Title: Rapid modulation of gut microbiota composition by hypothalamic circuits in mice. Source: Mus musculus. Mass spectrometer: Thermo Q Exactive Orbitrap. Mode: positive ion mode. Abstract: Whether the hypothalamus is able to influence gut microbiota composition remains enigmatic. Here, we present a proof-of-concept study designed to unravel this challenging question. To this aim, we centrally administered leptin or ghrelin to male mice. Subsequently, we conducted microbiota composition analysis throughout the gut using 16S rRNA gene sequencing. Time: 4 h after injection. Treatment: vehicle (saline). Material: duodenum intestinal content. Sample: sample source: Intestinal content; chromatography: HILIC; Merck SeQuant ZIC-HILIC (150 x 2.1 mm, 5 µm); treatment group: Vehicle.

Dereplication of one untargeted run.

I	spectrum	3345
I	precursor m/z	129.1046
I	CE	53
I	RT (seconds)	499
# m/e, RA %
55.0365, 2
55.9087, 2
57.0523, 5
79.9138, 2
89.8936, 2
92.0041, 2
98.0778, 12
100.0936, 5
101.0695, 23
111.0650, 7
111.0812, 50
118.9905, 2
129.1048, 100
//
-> Not annotated.

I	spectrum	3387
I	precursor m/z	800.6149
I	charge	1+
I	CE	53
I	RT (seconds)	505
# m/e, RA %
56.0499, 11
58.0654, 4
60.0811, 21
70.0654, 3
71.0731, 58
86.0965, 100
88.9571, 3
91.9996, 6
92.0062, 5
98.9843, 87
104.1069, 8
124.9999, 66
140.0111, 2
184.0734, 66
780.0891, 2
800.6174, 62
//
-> Ion formula C45H87NO8P+; adduct and structure open. Class: Glycerophospholipids. Confidence 0.99.
Peak assignments: 56.0499 C3H6N+; 58.0654 C3H8N+; 60.0811 C3H10N+; 86.0965 C5H12N+; 98.9843 H4O4P+; 104.1069 C5H14NO+; 124.9999 C2H6O4P+; 184.0734 C5H15NO4P+; 800.6174 C45H87NO8P+ precursor

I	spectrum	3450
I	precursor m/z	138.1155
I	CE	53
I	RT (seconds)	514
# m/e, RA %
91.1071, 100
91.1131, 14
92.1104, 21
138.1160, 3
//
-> Unknown.

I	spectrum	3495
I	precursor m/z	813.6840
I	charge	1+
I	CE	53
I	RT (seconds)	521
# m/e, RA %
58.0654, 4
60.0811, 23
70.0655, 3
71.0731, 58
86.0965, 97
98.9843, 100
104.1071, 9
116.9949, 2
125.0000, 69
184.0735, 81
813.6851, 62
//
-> Level 3: SM 42:2;O2 | C47H93N2O6P | [M+H]+. Sum composition; the individual chains are not resolved.
Peak assignments: 58.0654 C3H8N+; 60.0811 C3H10N+; 86.0965 C5H12N+; 98.9843 H4O4P+; 104.1071 C5H14NO+; 125.0000 C2H6O4P+; 184.0735 C5H15NO4P+; 813.6851 C47H94N2O6P+ precursor

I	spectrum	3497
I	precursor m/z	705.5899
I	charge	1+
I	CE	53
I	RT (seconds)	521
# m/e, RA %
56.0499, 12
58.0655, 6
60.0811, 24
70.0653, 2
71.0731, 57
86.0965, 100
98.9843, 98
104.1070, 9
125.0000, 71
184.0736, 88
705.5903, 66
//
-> [M+H]+ of SM 34:0;O2, C39H81N2O6P (rule-based lipid annotation). Sum composition; the individual chains are not resolved.
Peak assignments: 56.0499 C3H6N+; 58.0655 C3H8N+; 60.0811 C3H10N+; 86.0965 C5H12N+; 98.9843 H4O4P+; 104.1070 C5H14NO+; 125.0000 C2H6O4P+; 184.0736 C5H15NO4P+; 705.5903 C39H82N2O6P+ precursor

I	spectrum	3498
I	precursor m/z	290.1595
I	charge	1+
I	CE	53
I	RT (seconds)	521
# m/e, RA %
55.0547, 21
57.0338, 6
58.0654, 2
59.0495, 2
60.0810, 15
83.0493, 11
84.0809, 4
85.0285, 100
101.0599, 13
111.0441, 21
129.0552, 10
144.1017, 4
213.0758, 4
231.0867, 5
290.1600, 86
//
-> Lipid CAR 6:1;O2 (C13H23NO6, [M+H]+), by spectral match. Class: acylcarnitine.
Peak assignments: 55.0547 C4H7+; 57.0338 C3H5O+; 58.0654 C3H8N+; 59.0495 C3H7O+; 60.0810 C3H10N+; 83.0493 C5H7O+; 84.0809 C5H10N+; 85.0285 C4H5O2+; 101.0599 C5H9O2+; 111.0441 C6H7O2+; 129.0552 C6H9O3+; 144.1017 C7H14NO2+; 290.1600 C13H24NO6+ precursor

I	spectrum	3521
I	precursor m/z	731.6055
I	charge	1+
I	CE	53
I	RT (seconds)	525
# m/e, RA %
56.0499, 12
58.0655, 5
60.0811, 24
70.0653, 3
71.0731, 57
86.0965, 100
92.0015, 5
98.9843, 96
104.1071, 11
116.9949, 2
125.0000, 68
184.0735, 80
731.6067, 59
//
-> Fragments are those of a sphingomyelin. Mass fits SM 36:1;O2, C41H83N2O6P, as [M+H]+. Sum composition; the individual chains are not resolved.
Peak assignments: 56.0499 C3H6N+; 58.0655 C3H8N+; 60.0811 C3H10N+; 86.0965 C5H12N+; 98.9843 H4O4P+; 104.1071 C5H14NO+; 125.0000 C2H6O4P+; 184.0735 C5H15NO4P+; 731.6067 C41H84N2O6P+ precursor

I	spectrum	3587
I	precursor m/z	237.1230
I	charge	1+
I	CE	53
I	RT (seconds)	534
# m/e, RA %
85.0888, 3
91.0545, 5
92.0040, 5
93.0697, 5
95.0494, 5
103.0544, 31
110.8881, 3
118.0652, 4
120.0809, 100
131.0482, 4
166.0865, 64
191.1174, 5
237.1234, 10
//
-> Likely formula C12H16N2O3 ([M+H]+, ion C12H17N2O3+). Class: Carboxylic acids and derivatives. Confidence 0.97.
Ranked candidates for C12H16N2O3 [M+H]+: Ala-phe, CC(N)C(=O)NC(Cc1ccccc1)C(=O)O 0.30; other 0.70
Peak assignments: 91.0545 C7H7+; 93.0697 C7H9+; 95.0494 C6H7O+; 103.0544 C8H7+; 120.0809 C8H10N+; 166.0865 C9H12NO2+ (loss of C3H5NO); 191.1174 C11H15N2O+ (loss of CH2O2); 237.1234 C12H17N2O3+ precursor

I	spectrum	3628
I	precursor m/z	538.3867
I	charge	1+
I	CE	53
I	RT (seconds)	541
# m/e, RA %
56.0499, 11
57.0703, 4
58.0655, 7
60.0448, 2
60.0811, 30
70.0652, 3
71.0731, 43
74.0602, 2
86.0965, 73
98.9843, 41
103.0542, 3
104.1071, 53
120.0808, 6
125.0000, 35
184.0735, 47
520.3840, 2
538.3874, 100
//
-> lysophosphatidylcholine; LPC 19:0; C27H56NO7P; [M+H]+.
Peak assignments: 56.0499 C3H6N+; 57.0703 C4H9+; 58.0655 C3H8N+; 60.0811 C3H10N+; 70.0652 C4H8N+; 86.0965 C5H12N+; 98.9843 H4O4P+; 104.1071 C5H14NO+; 120.0808 C8H10N+; 125.0000 C2H6O4P+; 184.0735 C5H15NO4P+; 538.3874 C27H57NO7P+ precursor

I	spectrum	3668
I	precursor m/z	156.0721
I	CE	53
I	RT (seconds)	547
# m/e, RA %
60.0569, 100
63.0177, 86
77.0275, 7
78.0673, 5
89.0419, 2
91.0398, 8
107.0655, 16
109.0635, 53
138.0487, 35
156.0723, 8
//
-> Unknown.

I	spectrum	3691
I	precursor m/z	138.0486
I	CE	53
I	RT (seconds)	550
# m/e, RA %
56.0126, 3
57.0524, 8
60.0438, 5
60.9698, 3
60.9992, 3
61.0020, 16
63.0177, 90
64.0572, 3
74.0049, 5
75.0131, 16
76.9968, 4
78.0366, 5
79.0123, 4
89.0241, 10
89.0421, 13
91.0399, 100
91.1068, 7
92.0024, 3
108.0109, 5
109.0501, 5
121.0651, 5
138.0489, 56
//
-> Not annotated.

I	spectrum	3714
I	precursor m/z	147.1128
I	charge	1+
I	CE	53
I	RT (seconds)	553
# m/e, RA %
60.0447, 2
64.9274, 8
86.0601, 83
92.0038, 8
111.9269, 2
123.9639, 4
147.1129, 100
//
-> Ion formula C6H15N2O2+; adduct and structure open. Confidence 1.00.
Peak assignments: 86.0601 C4H8NO+ (loss of C2H7NO); 147.1129 C6H15N2O2+ precursor

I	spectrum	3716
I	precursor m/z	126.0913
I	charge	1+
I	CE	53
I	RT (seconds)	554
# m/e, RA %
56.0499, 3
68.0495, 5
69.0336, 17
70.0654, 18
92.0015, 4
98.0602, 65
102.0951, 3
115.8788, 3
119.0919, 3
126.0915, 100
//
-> Ion formula C7H12NO+; adduct and structure open. Confidence 1.00.
Ranked candidates: 1-(3-hydroxypropyl)pyrrolidin-2-one, O=C1CCCN1CCCO as [M+H-H2O]+ 0.34; 1-prop-2-enylpyrrolidin-2-one, C=CCN1CCCC1=O as [M+H]+ 0.03; other 0.63
Peak assignments: 56.0499 C3H6N+ (loss of C4H6O); 68.0495 C4H6N+ (loss of C3H6O); 69.0336 C4H5O+ (loss of C3H7N); 70.0654 C4H8N+ (loss of C3H4O); 98.0602 C5H8NO+ (loss of C2H4); 126.0915 C7H12NO+ precursor

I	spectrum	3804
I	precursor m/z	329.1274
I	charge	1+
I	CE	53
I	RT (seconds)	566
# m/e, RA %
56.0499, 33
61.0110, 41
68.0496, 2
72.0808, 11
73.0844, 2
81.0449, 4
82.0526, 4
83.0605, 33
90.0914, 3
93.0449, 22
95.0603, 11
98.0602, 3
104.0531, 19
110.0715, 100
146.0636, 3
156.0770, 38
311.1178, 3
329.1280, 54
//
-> Likely formula C13H20N4O4S ([M+H]+, ion C13H21N4O4S+). Class: Carboxylic acids and derivatives. Confidence 0.99.
Ranked candidates for C13H20N4O4S [M+H]+: CSCCC(NC(C)=O)C(=O)NC(Cc1cnc[nH]1)C(=O)O (in silico) 0.21; other 0.79
Peak assignments: 56.0499 C3H6N+; 61.0110 C2H5S+; 72.0808 C4H10N+; 81.0449 C4H5N2+; 83.0605 C4H7N2+; 93.0449 C5H5N2+; 95.0603 C5H7N2+; 104.0531 C4H10NS+; 110.0715 C5H8N3+; 156.0770 C6H10N3O2+; 329.1280 C13H21N4O4S+ precursor

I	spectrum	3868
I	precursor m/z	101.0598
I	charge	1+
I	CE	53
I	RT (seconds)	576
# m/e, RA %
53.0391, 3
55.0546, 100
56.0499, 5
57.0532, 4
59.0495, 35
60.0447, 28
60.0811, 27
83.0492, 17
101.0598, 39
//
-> Likely formula C5H8O2 ([M+H]+, ion C5H9O2+). Confidence 0.99.
Ranked candidates for C5H8O2 [M+H]+: 5-valerolactone, O=C1CCCCO1 0.38; 4-pentenoic acid, C=CCCC(=O)O 0.12; Gamma-Valerolactone, CC1CCC(=O)O1 0.07; other 0.43
Peak assignments: 55.0546 C4H7+ (loss of CH2O2); 59.0495 C3H7O+ (loss of C2H2O); 83.0492 C5H7O+ (loss of H2O); 101.0598 C5H9O2+ precursor

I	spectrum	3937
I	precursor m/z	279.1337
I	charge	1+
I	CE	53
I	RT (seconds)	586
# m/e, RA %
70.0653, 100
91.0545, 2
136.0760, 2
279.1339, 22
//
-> Likely formula C14H18N2O4 ([M+H]+, ion C14H19N2O4+). Class: Carboxylic acids and derivatives. Confidence 0.99.
Ranked candidates for C14H18N2O4 [M+H]+: prolyltyrosine, O=C(O)C(Cc1ccc(O)cc1)NC(=O)C1CCCN1 0.46; other 0.54
Peak assignments: 70.0653 C4H8N+; 279.1339 C14H19N2O4+ precursor

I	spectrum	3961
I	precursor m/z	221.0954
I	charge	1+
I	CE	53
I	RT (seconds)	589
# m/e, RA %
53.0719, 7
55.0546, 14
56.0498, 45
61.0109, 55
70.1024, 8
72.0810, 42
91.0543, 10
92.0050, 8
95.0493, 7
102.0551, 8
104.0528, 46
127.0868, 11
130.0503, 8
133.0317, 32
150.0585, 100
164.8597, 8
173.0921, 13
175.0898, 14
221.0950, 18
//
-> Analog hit: Met-C4:0 | CCCC(=O)NC(CCSC)C(=O)O | [M+H]+ | delta +0.9952 | +N -CH. So [M+H]+ of C8H16N2O3S. Treat the relationship as a lead only.
Peak assignments: 56.0498 C3H6N+; 61.0109 C2H5S+; 102.0551 C4H8NO2+; 104.0528 C4H10NS+; 127.0868 C6H11N2O+ (loss of C2H6O2S); 133.0317 C5H9O2S+ (loss of C3H8N2O); 150.0585 C5H12NO2S+ (loss of C3H5NO); 173.0921 C7H13N2O3+ (loss of CH4S); 175.0898 C7H15N2OS+ (loss of CH2O2); 221.0950 C8H17N2O3S+ precursor

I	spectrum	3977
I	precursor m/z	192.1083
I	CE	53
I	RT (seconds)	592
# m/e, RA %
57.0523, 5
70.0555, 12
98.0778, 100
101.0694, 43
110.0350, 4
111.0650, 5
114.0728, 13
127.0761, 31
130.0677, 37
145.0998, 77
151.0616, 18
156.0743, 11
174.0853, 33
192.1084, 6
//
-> No confident match or formula.

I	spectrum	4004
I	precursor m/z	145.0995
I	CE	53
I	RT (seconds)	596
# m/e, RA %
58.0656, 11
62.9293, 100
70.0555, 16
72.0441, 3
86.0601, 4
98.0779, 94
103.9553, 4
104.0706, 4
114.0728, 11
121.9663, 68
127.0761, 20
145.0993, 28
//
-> Unassigned.

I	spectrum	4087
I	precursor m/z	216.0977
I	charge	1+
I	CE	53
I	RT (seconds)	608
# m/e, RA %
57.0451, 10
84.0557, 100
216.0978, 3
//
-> Likely formula C8H13N3O4 ([M+H]+, ion C8H14N3O4+). Confidence 0.97.
Ranked candidates for C8H13N3O4 [M+H]+: 5-aminoimidazole ribonucleoside, Nc1cncn1C1OC(CO)C(O)C1O 0.10; 2-(hydroxymethyl)-5-(1H-1,2,4-triazin-2-yl)oxolane-3,4-diol, OCC1OC(N2C=NC=CN2)C(O)C1O 0.09; Nc1cn(C2OC(CO)C(O)C2O)cn1 (in silico) 0.04; other 0.77
Peak assignments: 57.0451 C2H5N2+; 84.0557 C3H6N3+; 216.0978 C8H14N3O4+ precursor

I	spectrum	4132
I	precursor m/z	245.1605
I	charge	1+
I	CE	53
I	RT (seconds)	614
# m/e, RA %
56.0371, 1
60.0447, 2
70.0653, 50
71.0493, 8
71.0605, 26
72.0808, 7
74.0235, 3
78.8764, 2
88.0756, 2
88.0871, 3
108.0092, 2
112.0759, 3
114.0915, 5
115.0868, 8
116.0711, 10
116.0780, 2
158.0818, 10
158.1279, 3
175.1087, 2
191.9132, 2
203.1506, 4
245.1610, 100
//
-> Likely formula C10H20N4O3 ([M+H]+, ion C10H21N4O3+). Class: Carboxylic acids and derivatives. Confidence 0.98.
Ranked candidates for C10H20N4O3 [M+H]+: CN=C(NC)NCCCC(NC(C)=O)C(=O)O (in silico) 0.22; other 0.78
Peak assignments: 70.0653 C4H8N+; 71.0493 C4H7O+; 71.0605 C3H7N2+; 72.0808 C4H10N+; 74.0235 C2H4NO2+; 88.0756 C4H10NO+; 88.0871 C3H10N3+; 112.0759 C6H10NO+; 114.0915 C6H12NO+; 115.0868 C5H11N2O+; 116.0711 C5H10NO2+; 158.0818 C7H12NO3+ (loss of C3H9N3); 203.1506 C8H19N4O2+ (loss of C2H2O); 245.1610 C10H21N4O3+ precursor

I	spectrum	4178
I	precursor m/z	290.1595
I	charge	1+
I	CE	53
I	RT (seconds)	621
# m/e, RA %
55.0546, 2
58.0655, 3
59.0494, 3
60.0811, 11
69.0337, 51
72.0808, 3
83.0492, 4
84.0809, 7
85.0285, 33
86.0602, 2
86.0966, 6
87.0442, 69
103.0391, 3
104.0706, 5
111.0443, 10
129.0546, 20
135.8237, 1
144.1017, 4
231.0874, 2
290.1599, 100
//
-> CAR 6:1;O2, C13H23NO6, [M+H]+; acylcarnitine by its class-specific fragments. Only the carbons, unsaturation and extra oxygens of the chain are known.
Peak assignments: 58.0655 C3H8N+; 60.0811 C3H10N+; 69.0337 C4H5O+; 83.0492 C5H7O+; 84.0809 C5H10N+; 85.0285 C4H5O2+; 86.0966 C5H12N+; 87.0442 C4H7O2+; 103.0391 C4H7O3+; 104.0706 C4H10NO2+; 111.0443 C6H7O2+; 129.0546 C6H9O3+; 144.1017 C7H14NO2+; 290.1599 C13H24NO6+ precursor

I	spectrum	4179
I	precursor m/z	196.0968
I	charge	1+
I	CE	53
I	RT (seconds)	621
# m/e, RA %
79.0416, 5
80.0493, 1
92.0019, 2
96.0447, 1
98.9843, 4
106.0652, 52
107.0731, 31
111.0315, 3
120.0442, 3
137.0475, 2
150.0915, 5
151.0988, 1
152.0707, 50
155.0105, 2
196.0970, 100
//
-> Likely formula C10H13NO3 ([M+H]+, ion C10H14NO3+). Class: Pyridines and derivatives. Confidence 0.93.
Peak assignments: 79.0416 C5H5N+•; 106.0652 C7H8N+ (loss of C3H6O3); 107.0731 C7H9N+•; 120.0442 C7H6NO+ (loss of C3H8O2); 150.0915 C9H12NO+ (loss of CH2O2); 152.0707 C8H10NO2+ (loss of C2H4O); 196.0970 C10H14NO3+ precursor

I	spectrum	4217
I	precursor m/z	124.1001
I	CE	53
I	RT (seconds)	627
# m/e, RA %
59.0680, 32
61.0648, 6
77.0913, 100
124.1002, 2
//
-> Unknown.

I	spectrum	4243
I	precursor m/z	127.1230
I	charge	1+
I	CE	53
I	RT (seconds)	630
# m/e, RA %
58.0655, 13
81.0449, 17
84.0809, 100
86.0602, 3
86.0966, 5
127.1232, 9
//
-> Likely formula C7H14N2 ([M+H]+, ion C7H15N2+). Confidence 0.72.
Peak assignments: 58.0655 C3H8N+ (loss of C4H7N); 84.0809 C5H10N+ (loss of C2H5N); 86.0966 C5H12N+ (loss of C2H3N); 127.1232 C7H15N2+ precursor
